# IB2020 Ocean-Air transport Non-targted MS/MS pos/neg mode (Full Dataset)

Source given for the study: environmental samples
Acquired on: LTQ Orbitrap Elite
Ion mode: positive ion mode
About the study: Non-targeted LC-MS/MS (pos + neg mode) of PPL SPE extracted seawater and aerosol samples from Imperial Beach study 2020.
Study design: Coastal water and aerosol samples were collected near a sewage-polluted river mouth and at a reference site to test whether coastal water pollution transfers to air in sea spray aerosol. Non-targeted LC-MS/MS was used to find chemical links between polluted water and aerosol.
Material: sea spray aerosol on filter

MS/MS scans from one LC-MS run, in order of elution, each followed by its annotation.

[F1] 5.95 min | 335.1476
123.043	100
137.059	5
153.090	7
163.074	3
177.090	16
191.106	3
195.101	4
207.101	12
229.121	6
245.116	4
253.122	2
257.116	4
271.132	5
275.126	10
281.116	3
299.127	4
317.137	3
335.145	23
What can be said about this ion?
C18H23O6+; most likely C18H22O6 as [M+H]+. No structure assigned.
Fragment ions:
  335.145 precursor
  299.127 C18H19O4+
  275.126 C16H19O4+
  271.132 C17H19O3+
  245.116 C15H17O3+
  229.121 C15H17O2+
  207.101 C12H15O3+
  177.090 C11H13O2+
  153.090 C9H13O2+
  137.059 C8H9O2+
  123.043 C7H7O2+

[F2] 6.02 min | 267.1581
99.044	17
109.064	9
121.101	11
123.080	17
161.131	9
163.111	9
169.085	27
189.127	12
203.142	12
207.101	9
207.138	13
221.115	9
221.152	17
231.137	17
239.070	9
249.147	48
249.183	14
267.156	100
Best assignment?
Level 3: related to the [M+H]+ ion of parthenolide, C=C1C(=O)OC2C1CCC(C)=CCCC1(C)OC21, with +H2O (+18.0106 Da). That gives C15H23O4+. The scaffold is a hypothesis.
Fragment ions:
  267.156 precursor
  249.147 C15H21O3+
  231.137 C15H19O2+
  221.152 C14H21O2+
  207.138 C13H19O2+
  207.101 C12H15O3+
  203.142 C14H19O+
  189.127 C13H17O+
  169.085 C9H13O3+
  163.111 C11H15O+
  161.131 C12H17+
  123.080 C8H11O+
  121.101 C9H13+
  109.064 C7H9O+

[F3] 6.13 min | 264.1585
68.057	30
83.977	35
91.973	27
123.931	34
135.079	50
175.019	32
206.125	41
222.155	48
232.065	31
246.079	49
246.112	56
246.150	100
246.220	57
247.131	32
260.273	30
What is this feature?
No confident match or formula.

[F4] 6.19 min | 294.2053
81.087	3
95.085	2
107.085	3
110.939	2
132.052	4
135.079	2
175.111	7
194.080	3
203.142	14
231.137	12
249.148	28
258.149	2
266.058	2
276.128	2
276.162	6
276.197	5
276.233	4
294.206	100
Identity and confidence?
Ion formula C17H28NO3+; adduct and structure open.
Fragment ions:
  294.206 precursor
  249.148 C15H21O3+
  231.137 C15H19O2+
  203.142 C14H19O+
  194.080 C10H12NO3+
  175.111 C12H15O+
  135.079 C9H11O+
  107.085 C8H11+
  95.085 C7H11+
Chance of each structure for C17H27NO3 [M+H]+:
  CC1=C2CCC(C)(O)C2C2OC(=O)C(CN(C)C)C2CC1: 6%
  DMAPT, CC1=CCCC2(C)OC2C2OC(=O)C(CN(C)C)C2CC1: 4%
  other: 90%

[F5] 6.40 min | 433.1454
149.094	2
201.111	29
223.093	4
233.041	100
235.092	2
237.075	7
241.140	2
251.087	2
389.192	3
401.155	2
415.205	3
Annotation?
Unassigned.

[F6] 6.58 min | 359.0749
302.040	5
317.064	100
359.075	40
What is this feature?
Ion formula C18H15O8+; adduct and structure open.
Fragment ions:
  359.075 precursor
  317.064 C16H13O7+
Chance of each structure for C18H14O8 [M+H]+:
  COc1c(O)cc2oc(-c3ccc(O)cc3)c(OC(C)=O)c(=O)c2c1O: 6%
  COc1c(OC(C)=O)cc(O)c2c(=O)c(-c3ccc(O)c(O)c3)coc12: 4%
  Pollenitin 8-acetate, COc1cc(O)c2c(=O)c(O)c(-c3ccc(O)cc3)oc2c1OC(C)=O: 3%
  other: 87%

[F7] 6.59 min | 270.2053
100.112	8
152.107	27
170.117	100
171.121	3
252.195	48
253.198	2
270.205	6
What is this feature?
C15H28NO3+; most likely C15H27NO3 as [M+H]+. No structure assigned.
Fragment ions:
  270.205 precursor
  252.195 C15H26NO2+
  170.117 C9H16NO2+
  152.107 C9H14NO+
  100.112 C6H14N+

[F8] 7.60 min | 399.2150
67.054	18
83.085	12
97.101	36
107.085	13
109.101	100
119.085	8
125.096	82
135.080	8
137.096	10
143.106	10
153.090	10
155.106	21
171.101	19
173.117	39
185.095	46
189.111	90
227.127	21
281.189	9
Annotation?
Ion formula C24H31O5+; adduct and structure open.
Fragment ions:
  281.189 C20H25O+
  227.127 C12H19O4+
  189.111 C9H17O4+
  185.095 C13H13O+
  173.117 C9H17O3+
  171.101 C9H15O3+
  155.106 C9H15O2+
  153.090 C9H13O2+
  143.106 C8H15O2+
  137.096 C9H13O+
  135.080 C9H11O+
  125.096 C8H13O+
  119.085 C9H11+
  109.101 C8H13+
  107.085 C8H11+
  97.101 C7H13+
  83.085 C6H11+
  67.054 C5H7+

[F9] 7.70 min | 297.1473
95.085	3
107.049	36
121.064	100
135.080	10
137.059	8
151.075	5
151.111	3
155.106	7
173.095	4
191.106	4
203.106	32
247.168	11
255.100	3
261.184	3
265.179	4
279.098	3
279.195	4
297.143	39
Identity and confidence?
Ion formula C19H21O3+; adduct and structure open.
Fragment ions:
  203.106 C13H15O2+
  173.095 C12H13O+
  155.106 C9H15O2+
  151.075 C9H11O2+
  137.059 C8H9O2+
  135.080 C9H11O+
  121.064 C8H9O+
  107.049 C7H7O+

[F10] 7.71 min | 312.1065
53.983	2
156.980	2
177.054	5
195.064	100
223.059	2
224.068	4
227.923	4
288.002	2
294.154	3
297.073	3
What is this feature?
Ion formula C14H18NO7+; adduct and structure open.
Fragment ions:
  195.064 C10H11O4+
  177.054 C10H9O3+

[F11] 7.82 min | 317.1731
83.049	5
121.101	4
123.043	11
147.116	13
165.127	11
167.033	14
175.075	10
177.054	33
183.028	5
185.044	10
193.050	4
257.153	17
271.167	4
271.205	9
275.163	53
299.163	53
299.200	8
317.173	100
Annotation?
C19H25O4+; most likely C19H24O4 as [M+H]+. No structure assigned.
Fragment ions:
  317.173 precursor
  299.163 C19H23O3+
  275.163 C17H23O3+
  257.153 C17H21O2+
  177.054 C10H9O3+
  175.075 C11H11O2+
  167.033 C8H7O4+
  165.127 C11H17O+
  147.116 C11H15+
  123.043 C7H7O2+
  121.101 C9H13+
  83.049 C5H7O+

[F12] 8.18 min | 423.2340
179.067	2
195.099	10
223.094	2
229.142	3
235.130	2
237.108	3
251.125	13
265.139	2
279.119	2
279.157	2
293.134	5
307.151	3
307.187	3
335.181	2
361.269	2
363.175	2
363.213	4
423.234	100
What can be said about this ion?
C21H36NaO7+; most likely C21H36O7 as [M+Na]+. No structure assigned.
Fragment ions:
  423.234 precursor
  363.213 C19H32NaO5+
  335.181 C17H28NaO5+
  307.187 C16H28NaO4+
  307.151 C15H24NaO5+
  293.134 C14H22NaO5+
  279.119 C13H20NaO5+
  265.139 C13H22NaO4+
  251.125 C12H20NaO4+
  237.108 C11H18NaO4+
  235.130 C12H20NaO3+
  229.142 C12H21O4+
  223.094 C10H16NaO4+
  195.099 C9H16NaO3+
  179.067 C8H12NaO3+

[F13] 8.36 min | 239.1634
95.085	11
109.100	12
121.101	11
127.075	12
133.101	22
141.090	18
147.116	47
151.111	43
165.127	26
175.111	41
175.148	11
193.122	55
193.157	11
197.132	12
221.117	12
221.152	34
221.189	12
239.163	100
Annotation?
Level 3: related to the [M+H]+ ion of Methyl jasmonate, CCC=CCC1C(=O)CCC1CC(=O)OC, with +CH2 (+14.0157 Da). Ion C14H23O3+, neutral C14H22O3. The link is tentative.
Fragment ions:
  239.163 precursor
  221.152 C14H21O2+
  193.122 C12H17O2+
  175.148 C13H19+
  175.111 C12H15O+
  165.127 C11H17O+
  151.111 C10H15O+
  147.116 C11H15+
  133.101 C10H13+
  121.101 C9H13+
  109.100 C8H13+
  95.085 C7H11+

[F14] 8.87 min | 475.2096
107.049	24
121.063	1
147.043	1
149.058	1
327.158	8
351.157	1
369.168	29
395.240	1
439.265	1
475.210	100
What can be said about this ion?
No annotation.

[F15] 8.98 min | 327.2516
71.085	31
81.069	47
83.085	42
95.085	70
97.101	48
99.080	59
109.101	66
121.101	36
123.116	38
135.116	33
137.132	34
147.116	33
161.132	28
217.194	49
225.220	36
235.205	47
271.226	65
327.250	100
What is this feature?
Ion formula C19H35O4+; adduct and structure open.
Fragment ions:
  327.250 precursor
  271.226 C16H31O3+
  235.205 C16H27O+
  225.220 C15H29O+
  217.194 C16H25+
  161.132 C12H17+
  147.116 C11H15+
  137.132 C10H17+
  135.116 C10H15+
  123.116 C9H15+
  121.101 C9H13+
  109.101 C8H13+
  99.080 C6H11O+
  97.101 C7H13+
  95.085 C7H11+
  83.085 C6H11+
  81.069 C6H9+
  71.085 C5H11+

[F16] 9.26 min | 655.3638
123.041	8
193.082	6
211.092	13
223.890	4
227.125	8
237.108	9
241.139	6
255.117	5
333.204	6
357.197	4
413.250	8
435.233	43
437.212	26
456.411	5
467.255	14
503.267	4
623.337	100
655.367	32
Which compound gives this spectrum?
C32H56NaO12+; most likely C32H56O12 as [M+Na]+. No structure assigned.
Fragment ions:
  655.367 precursor
  623.337 C31H52NaO11+
  437.212 C21H34NaO8+
  435.233 C22H36NaO7+
  413.250 C20H38NaO7+
  333.204 C20H29O4+
  241.139 C11H22NaO4+
  237.108 C11H18NaO4+
  227.125 C10H20NaO4+
  211.092 C9H16NaO4+
  193.082 C9H14NaO3+
  123.041 C5H8NaO2+

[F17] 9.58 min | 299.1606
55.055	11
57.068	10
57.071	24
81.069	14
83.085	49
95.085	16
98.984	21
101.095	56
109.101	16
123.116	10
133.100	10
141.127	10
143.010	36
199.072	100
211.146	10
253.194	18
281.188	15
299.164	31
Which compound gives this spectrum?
Ion formula C12H28O6P+; adduct and structure open. May be an in-source fragment.
Fragment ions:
  199.072 C6H16O5P+
  143.010 C2H8O5P+
  141.127 C9H17O+
  133.100 C10H13+
  123.116 C9H15+
  109.101 C8H13+
  101.095 C6H13O+
  98.984 H4O4P+
  95.085 C7H11+
  83.085 C6H11+
  81.069 C6H9+
  57.071 C4H9+
  55.055 C4H7+

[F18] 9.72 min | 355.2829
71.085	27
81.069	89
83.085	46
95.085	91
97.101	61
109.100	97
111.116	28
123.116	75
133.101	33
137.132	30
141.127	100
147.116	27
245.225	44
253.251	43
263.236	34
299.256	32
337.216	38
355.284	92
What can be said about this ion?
Ion formula C21H39O4+; adduct and structure open.
Fragment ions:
  355.284 precursor
  299.256 C18H35O3+
  263.236 C18H31O+
  253.251 C17H33O+
  245.225 C18H29+
  147.116 C11H15+
  141.127 C9H17O+
  137.132 C10H17+
  133.101 C10H13+
  123.116 C9H15+
  111.116 C8H15+
  109.100 C8H13+
  97.101 C7H13+
  95.085 C7H11+
  83.085 C6H11+
  81.069 C6H9+
  71.085 C5H11+

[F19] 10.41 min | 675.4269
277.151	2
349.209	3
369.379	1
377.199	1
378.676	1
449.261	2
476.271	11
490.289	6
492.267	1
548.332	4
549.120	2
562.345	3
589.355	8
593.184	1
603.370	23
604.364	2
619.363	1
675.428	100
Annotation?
C34H60N4NaO8+; most likely C34H60N4O8 as [M+Na]+. No structure assigned.
Fragment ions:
  675.428 precursor
  603.370 C30H52N4NaO7+
  589.355 C29H50N4NaO7+
  562.345 C28H49N3NaO7+
  492.267 C23H39N3NaO7+
  490.289 C26H40N3O6+
  476.271 C23H39N3NaO6+
  449.261 C22H38N2NaO6+
  377.199 C13H30N4NaO7+
  349.209 C17H30N2NaO4+
  277.151 C13H22N2NaO3+
Chance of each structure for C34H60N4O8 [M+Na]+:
  CC(C)CC1NC(=O)C(C(C)C)NC(=O)C(C(C)C)OC(=O)C(CC(C)C)N(C)C(=O)C(C(C)C)NC(=O)C(CC(C)C)OC1=O: 6%
  Sporidesmolide II, CCC(C)C1N=C(O)C(C(C)C)OC(=O)C(CC(C)C)N(C)C(=O)C(C(C)C)N=C(O)C(C(C)C)OC(=O)C(CC(C)C)N=C1O: 5%
  CC(C)CC1C(=O)OC(C(C)C)C(=O)NC(C(C)C)C(=O)N(C)C(CC(C)C)C(=O)OC(C(C)C)C(=O)NC(C(C)C)C(=O)N1C (in silico): 4%
  CCC(C)C1C(=O)OC(C(C)C)C(=O)NC(C(C)C)C(=O)N(C)C(CC(C)C)C(=O)OC(C(C)C)C(=O)NC(C(C)C)C(=O)N1C (in silico): 3%
  other: 82%

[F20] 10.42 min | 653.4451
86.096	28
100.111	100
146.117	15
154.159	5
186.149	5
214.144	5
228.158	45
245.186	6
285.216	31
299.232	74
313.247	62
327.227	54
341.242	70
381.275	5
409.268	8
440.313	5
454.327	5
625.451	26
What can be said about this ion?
Ion formula C34H61N4O8+; adduct and structure open.
Fragment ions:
  625.451 C33H61N4O7+
  409.268 C22H37N2O5+
  341.242 C18H33N2O4+
  327.227 C17H31N2O4+
  313.247 C17H33N2O3+
  299.232 C16H31N2O3+
  285.216 C15H29N2O3+
  228.158 C12H22NO3+
  214.144 C11H20NO3+
  154.159 C10H20N+
  146.117 C7H16NO2+
  100.111 C6H14N+
  86.096 C5H12N+

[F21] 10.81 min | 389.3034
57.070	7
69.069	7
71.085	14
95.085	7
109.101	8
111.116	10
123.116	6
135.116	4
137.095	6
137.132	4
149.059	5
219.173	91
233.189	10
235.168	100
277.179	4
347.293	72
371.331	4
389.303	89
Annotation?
Ion formula C25H41O3+; adduct and structure open.
Fragment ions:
  389.303 precursor
  347.293 C23H39O2+
  277.179 C17H25O3+
  235.168 C15H23O2+
  233.189 C16H25O+
  219.173 C15H23O+
  149.059 C9H9O2+
  137.095 C9H13O+
  135.116 C10H15+
  123.116 C9H15+
  111.116 C8H15+
  109.101 C8H13+
  95.085 C7H11+
  71.085 C5H11+
  69.069 C5H9+
  57.070 C4H9+
